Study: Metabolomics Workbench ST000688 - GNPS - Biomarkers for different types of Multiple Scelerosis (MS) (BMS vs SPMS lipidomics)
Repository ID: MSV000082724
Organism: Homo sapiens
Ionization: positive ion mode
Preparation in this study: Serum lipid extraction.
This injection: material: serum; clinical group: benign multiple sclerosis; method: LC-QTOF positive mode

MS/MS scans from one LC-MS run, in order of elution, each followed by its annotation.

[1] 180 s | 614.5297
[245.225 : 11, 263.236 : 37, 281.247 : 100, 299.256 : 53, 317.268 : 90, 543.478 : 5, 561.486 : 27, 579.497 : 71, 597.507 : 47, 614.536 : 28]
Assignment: Unknown.

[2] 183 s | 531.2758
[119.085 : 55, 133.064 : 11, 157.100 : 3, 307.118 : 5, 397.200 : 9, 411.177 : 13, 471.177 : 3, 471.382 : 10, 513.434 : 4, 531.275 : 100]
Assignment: No confident match or formula.

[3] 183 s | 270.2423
[81.068 : 15, 83.085 : 11 <C6H11+>, 95.086 : 16 <C7H11+>, 109.101 : 10 <C8H13+>, 151.148 : 15 <C11H19+>, 175.146 : 42, 193.158 : 32 <C13H21O+ (C3H11NO lost)>, 211.169 : 48 <C13H23O2+ (C3H9N lost)>, 228.195 : 100 <C13H26NO2+ (C3H6 lost)>, 270.242 : 65 <precursor>]
Assignment: Composition C16H32NO2+; not identified further.

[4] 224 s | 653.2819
[231.079 : 1, 329.097 : 3, 353.003 : 1, 409.064 : 3 <C18H12F3N2O6+>, 413.266 : 1, 485.097 : 2 <C24H16F3N2O6+>, 541.157 : 11 <C28H24F3N2O6+>, 593.383 : 1, 597.219 : 24 <C32H32F3N2O6+ (C4H8 lost)>, 653.281 : 100 <precursor>]
Assignment: Formula C36H39F3N2O6 ([M+H]+), rings plus double bonds: 17. No structure assigned.

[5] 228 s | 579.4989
[279.230 : 4 <C18H31O2+>, 301.141 : 43, 401.341 : 4, 417.373 : 3 <C28H49O2+>, 419.348 : 3 <C27H47O3+>, 437.360 : 3 <C27H49O4+>, 525.467 : 8 <C36H61O2+ (3 H2O lost)>, 543.474 : 18 <C36H63O3+ (2 H2O lost)>, 561.487 : 70 <C36H65O4+ (H2O lost)>, 579.496 : 100 <precursor>]
Assignment: Best formula C36H66O5 as [M+H]+; not identified further.

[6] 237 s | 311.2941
[57.072 : 10, 71.086 : 7 <C5H11+>, 81.069 : 4 <C6H9+>, 85.102 : 7, 95.084 : 6 <C7H11+>, 109.102 : 5 <C8H13+>, 221.224 : 5, 239.236 : 25 <C16H31O+ (C4H8O lost)>, 293.215 : 7, 311.295 : 100 <precursor>]
Assignment: Composition C20H39O2+; not identified further.

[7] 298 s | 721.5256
[184.073 : 5, 185.076 : 1, 466.351 : 1, 467.349 : 2, 538.460 : 18, 661.466 : 1 <C36H67N2NaO5P+ (C3H8O lost)>, 662.451 : 23 <C36H66NNaO6P+ (C3H9N lost)>, 703.569 : 1, 719.210 : 1, 721.527 : 100 <precursor>]
Assignment: Likely formula C39H75N2O6P ([M+Na]+, ion C39H75N2NaO6P+). Likely class: Sphingolipids.

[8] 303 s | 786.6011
[86.096 : 1, 184.072 : 24 <C5H15NO4P+>, 186.079 : 1, 786.599 : 100 <precursor>]
Assignment: Composition C44H85NO8P+; not identified further.

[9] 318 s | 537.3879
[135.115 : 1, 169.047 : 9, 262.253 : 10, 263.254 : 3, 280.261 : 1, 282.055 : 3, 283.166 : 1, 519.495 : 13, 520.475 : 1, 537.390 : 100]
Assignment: No annotation.

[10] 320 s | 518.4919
[250.252 : 11 <C17H32N+>, 262.253 : 89 <C18H32N+>, 264.265 : 3, 280.264 : 14 <C18H34NO+>, 381.301 : 2, 459.245 : 3, 500.479 : 9 <C34H62NO+ (H2O lost)>, 518.492 : 100 <precursor>]
Assignment: Composition C34H64NO2+; not identified further.

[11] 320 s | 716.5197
[184.073 : 27 <C5H15NO4P+>, 198.089 : 26 <C6H17NO4P+>, 199.092 : 10, 518.480 : 8, 524.510 : 6, 648.497 : 7 <C35H71NO7P+ (C4H4O lost)>, 707.572 : 10, 708.576 : 13, 709.581 : 7, 716.524 : 100 <precursor>]
Assignment: Precursor ion composition C39H75NO8P+; no structure assigned.

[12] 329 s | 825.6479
[184.072 : 3, 642.578 : 15, 643.477 : 1, 723.545 : 1, 724.548 : 1, 766.459 : 1, 766.506 : 1, 766.572 : 20 <C42H82NNaO7P+ (C3H9N lost)>, 767.463 : 1, 825.645 : 100 <precursor>]
Assignment: Lipid SM 40:1;O3 (C45H91N2O7P, [M+Na]+); chains and positions are not fixed.

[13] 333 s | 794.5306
[184.073 : 2, 611.464 : 15, 652.466 : 1, 653.469 : 3, 699.264 : 1, 711.557 : 1, 712.546 : 8 <C42H75NNaO6+ (H3O3P lost)>, 735.457 : 28 <C39H69NaO9P+ (C3H9N lost)>, 791.974 : 1, 794.530 : 100 <precursor>]
Assignment: Likely formula C42H78NO9P ([M+Na]+, ion C42H78NNaO9P+).

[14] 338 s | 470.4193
[88.076 : 3 <C4H10NO+>, 227.199 : 30 <C14H27O2+>, 270.241 : 24 <C16H32NO2+>, 288.251 : 5 <C16H34NO3+>, 435.412 : 1, 452.403 : 2, 453.427 : 1, 470.419 : 100 <precursor>]
Assignment: Composition C28H56NO4+; not identified further. Likely class: Fatty Acyls.

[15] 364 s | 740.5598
[184.073 : 27 <C5H15NO4P+>, 557.512 : 1, 599.503 : 38 <C39H67O4+>, 681.500 : 2, 740.558 : 100 <precursor>]
Assignment: ether phosphatidylcholine; PC O-34:4; C42H78NO7P; [M+H]+.

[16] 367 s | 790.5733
[86.097 : 1 <C5H12N+>, 184.073 : 16 <C5H15NO4P+>, 369.351 : 3 <C27H45+>, 568.505 : 2, 607.469 : 5, 649.517 : 9, 692.496 : 1 <C40H71NO6P+ (C6H10O lost)>, 731.465 : 6, 732.554 : 9, 790.569 : 100 <precursor>]
Assignment: ether phosphatidylcholine; PC O-38:7; C46H80NO7P; [M+H]+.

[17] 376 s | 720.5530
[184.073 : 54 <C5H15NO4P+>, 185.076 : 7, 186.077 : 6, 720.554 : 100 <precursor>]
Assignment: Level 3: PC 31:0 | C39H78NO8P | [M+H]+.

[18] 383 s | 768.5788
[184.073 : 20 <C5H15NO4P+>, 579.534 : 100 <C37H71O4+>, 627.526 : 2, 751.548 : 7 <C40H80O10P+ (NH3 lost)>, 768.586 : 79]
Assignment: Formula only (level 4): ion C40H83NO10P+; adduct uncertain.

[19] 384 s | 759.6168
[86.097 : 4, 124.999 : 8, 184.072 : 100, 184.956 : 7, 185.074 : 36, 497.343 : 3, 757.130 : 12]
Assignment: Not annotated.

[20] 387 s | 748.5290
[184.072 : 100 <C5H15NO4P+>, 185.076 : 29, 186.077 : 12, 359.256 : 52 <C23H35O3+>, 361.272 : 10 <C23H37O3+>, 388.261 : 6, 390.275 : 32 <C20H41NO4P+>, 482.265 : 3, 607.507 : 17 <C41H67O3+>, 730.515 : 3]
Assignment: Composition C43H75NO7P+; not identified further.
